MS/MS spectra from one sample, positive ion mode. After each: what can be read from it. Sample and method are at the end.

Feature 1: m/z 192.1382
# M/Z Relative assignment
105.0695 3.9 C8H9+
136.0756 10.6 C8H10NO+
150.0913 41.2 C9H12NO+
164.1075 1.7 C10H14NO+
192.1382 100.0 C12H18NO+ (precursor)
Interpretation: Ion C12H18NO+, likely [M+H]+ of C12H17NO; structure open. (p = 0.85). Eluted at 0.9 min.

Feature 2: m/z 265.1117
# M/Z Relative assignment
81.0443 5.6 C4H5N2+
115.0446 5.3
116.0521 9.8 C5H10NS+
122.0710 73.8 C6H8N3+
123.0788 45.4 C6H9N3+•
149.0236 3.7
150.0653 5.0 C7H8N3O+
167.0923 9.1 C7H11N4O+
179.0634 3.5 C9H11N2S+
183.0804 3.6
187.1119 7.0
191.1055 5.9
191.1282 5.4 C10H15N4+
193.0503 3.5
205.0843 4.9
205.1210 3.5
205.1576 3.5
219.1373 5.0
220.0896 29.2 C11H14N3S+
237.1153 24.9
247.1324 6.5
265.1106 100.0 C12H17N4OS+ (precursor)
Interpretation: The ion is C12H17N4OS+. (p = 0.93). Eluted at 0.9 min.

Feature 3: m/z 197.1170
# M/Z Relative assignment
64.0965 4.1
78.0140 4.2
107.0852 18.0 C8H11+
109.1004 4.1 C8H13+
113.0584 4.8
123.0796 4.1 C8H11O+
124.8562 4.5
133.1010 28.0 C10H13+
135.1167 39.0 C10H15+
136.0755 4.8
137.0597 9.8 C8H9O2+
137.0956 11.8 C9H13O+
138.0661 4.8
151.0752 11.2 C9H11O2+
151.1116 9.0 C10H15O+
161.0956 29.6 C11H13O+
169.1002 5.0
179.0857 4.4
179.1063 100.0 C11H15O2+
197.1168 73.0 C11H17O3+ (precursor)
Interpretation: Formula C11H16O3, ion [M+H]+. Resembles Loliolide (CC1(C)CC(O)CC2(C)OC(=O)C=C12) but not peak for peak; possibly an isomer. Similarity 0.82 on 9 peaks. Eluted at 1.0 min.

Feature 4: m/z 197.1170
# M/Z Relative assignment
75.9060 4.0
93.0695 8.2 C7H9+
95.0486 6.8 C6H7O+
105.0691 4.6 C8H9+
107.0851 23.3 C8H11+
109.0640 8.1 C7H9O+
109.1004 6.6 C8H13+
113.8683 4.3
133.1009 22.9 C10H13+
135.1166 42.7 C10H15+
137.0594 11.0 C8H9O2+
137.0957 12.3 C9H13O+
139.1308 9.7
151.0746 9.9 C9H11O2+
151.1113 9.6 C10H15O+
155.1811 4.3
161.0958 35.8 C11H13O+
169.1009 8.9
179.1064 100.0 C11H15O2+
197.1164 87.0 C11H17O3+ (precursor)
Interpretation: Neutral formula C11H16O3 ([M+H]+); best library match Loliolide, SMILES CC1(C)CC(O)CC2(C)OC(=O)C=C12. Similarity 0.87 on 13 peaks. Eluted at 1.8 min.

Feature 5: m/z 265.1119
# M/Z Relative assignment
55.0440 3.9
113.0411 4.1 C6H9S+
115.0444 8.0
116.0524 6.7 C5H10NS+
122.0709 66.3 C6H8N3+
123.0789 32.7 C6H9N3+•
149.0219 6.2
153.0130 3.8
162.0360 3.8 C9H8NS+
167.0919 4.3 C7H11N4O+
169.0690 3.6
177.0894 6.1
189.7770 4.1
191.0692 5.1
191.1054 6.5
191.1273 6.2
193.0504 3.7
219.1360 6.8 C12H17N3O+•
220.0894 22.2 C11H14N3S+
237.1154 27.4
247.1302 4.3
265.1102 100.0 C12H17N4OS+ (precursor)
Interpretation: The ion is C12H17N4OS+. (p = 0.93). Eluted at 1.9 min.

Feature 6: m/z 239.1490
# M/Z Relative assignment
89.0595 100.0 C4H9O2+
107.0699 6.8 C4H11O3+
133.0859 40.2 C6H13O3+
Interpretation: The ion is C10H23O6+. May be an in-source fragment. (p = 1.00). Eluted at 2.6 min.

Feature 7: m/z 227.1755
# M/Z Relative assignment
78.0290 1.6
88.8638 1.8
96.0807 8.0 C6H10N+
100.1118 39.1 C6H14N+
114.0911 9.1 C6H12NO+
135.8389 1.6
139.0854 1.8 C7H11N2O+
144.9270 1.7
157.8112 1.7
171.0790 1.7
182.8355 1.8
199.1125 3.1
209.1649 26.0 C12H21N2O+
221.9042 2.9
227.1753 100.0 C12H23N2O2+ (precursor)
Interpretation: Ion C12H23N2O2+, likely [M+H]+ of C12H22N2O2; structure open. (p = 0.90). Eluted at 2.7 min.
Structure candidates for C12H22N2O2 [M+H]+, most likely first: 1,8-diazacyclotetradeca-7,14-diene-7,14-diol, OC1=NCCCCCC(O)=NCCCCC1 0.42 | 1,8-diazacyclotetradecane-2,7-dione, O=C1CCCCC(=O)NCCCCCCN1 0.11 | 6-(3,4,5,6-tetrahydro-2H-azepin-7-ylamino)hexanoic acid, O=C(O)CCCCCNC1=NCCCCC1 0.06 | something else 0.41

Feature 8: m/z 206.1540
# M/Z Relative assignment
164.1069 100.0 C10H14NO+
206.1537 69.3 C13H20NO+ (precursor)
Interpretation: Ion C13H20NO+, likely [M+H]+ of C13H19NO; structure open. (p = 0.91). Eluted at 2.7 min.
Structure candidates for C13H19NO [M+H]+, most likely first: 4-(dipropylamino)benzaldehyde, CCCN(CCC)c1ccc(C=O)cc1 0.13 | something else 0.87

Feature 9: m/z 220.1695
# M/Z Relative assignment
178.1225 100.0 C11H16NO+
191.1301 13.3 C12H17NO+•
192.1017 7.0
220.1692 75.1 C14H22NO+ (precursor)
Interpretation: Ion C14H22NO+, likely [M+H]+ of C14H21NO; structure open. (p = 0.78). Eluted at 4.4 min.

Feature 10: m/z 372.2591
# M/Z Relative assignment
89.0594 100.0 C4H9O2+
107.0698 6.5 C4H11O3+
133.0858 82.8 C6H13O3+
177.1120 12.5 C8H17O4+
327.2013 4.2 C14H31O8+
Interpretation: Ion C16H38NO8+, likely [M+NH4]+ of C16H34O8; structure open. Likely class: Organooxygen compounds. (p = 0.99). Eluted at 4.5 min.
Structure candidates for C16H34O8 [M+NH4]+, most likely first: CCOCCOCCOCCOCCOCCOCCOCCO 0.30 | something else 0.70

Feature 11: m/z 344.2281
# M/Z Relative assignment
89.0594 100.0 C4H9O2+ (piece *CCOCCO)
107.0697 6.5 C4H11O3+ (piece *OCCOCCO)
133.0858 73.4 C6H13O3+ (piece *CCOCCOCCO)
177.1120 11.3 C8H17O4+ (piece *CCOCCOCCOCCO)
Interpretation: [M+NH4]+ of C14H30O8: heptaethylene glycol, OCCOCCOCCOCCOCCOCCOCCO. (p = 0.93). Eluted at 4.5 min.
Structure candidates for C14H30O8 [M+NH4]+, most likely first: heptaethylene glycol, OCCOCCOCCOCCOCCOCCOCCO 0.93 | something else 0.07

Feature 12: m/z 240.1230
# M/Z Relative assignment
69.0332 1.6 C4H5O+
69.0695 2.8 C5H9+
83.0853 37.5 C6H11+
100.0390 1.8 C4H6NO2+
111.0803 8.0 C7H11O+
112.0390 28.0 C5H6NO2+
128.1068 16.9 C7H14NO+
130.0496 13.3 C5H8NO3+
138.0547 2.9 C7H8NO2+
139.0386 4.7 C7H7O3+
139.1116 1.7 C9H15O+
149.0958 1.6 C10H13O+
167.1064 1.7 C10H15O2+
177.0909 3.2 C11H13O2+
180.1010 1.5 C10H14NO2+
194.1174 16.0 C11H16NO2+
195.1005 1.8 C11H15O3+
204.1014 1.7 C12H14NO2+
212.1282 6.4 C11H18NO3+
222.1123 8.9 C12H16NO3+
240.1228 100.0 C12H18NO4+ (precursor)
Interpretation: The ion is C12H18NO4+. (p = 1.00). Eluted at 4.5 min.

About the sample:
Source given for the study: environmental samples
MS platform: Q Exactive
Preparation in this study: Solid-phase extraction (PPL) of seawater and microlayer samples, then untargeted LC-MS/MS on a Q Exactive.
Material: filter
Setting: seaspray mesocosm
Extract: solid-phase extraction (PPL)
Data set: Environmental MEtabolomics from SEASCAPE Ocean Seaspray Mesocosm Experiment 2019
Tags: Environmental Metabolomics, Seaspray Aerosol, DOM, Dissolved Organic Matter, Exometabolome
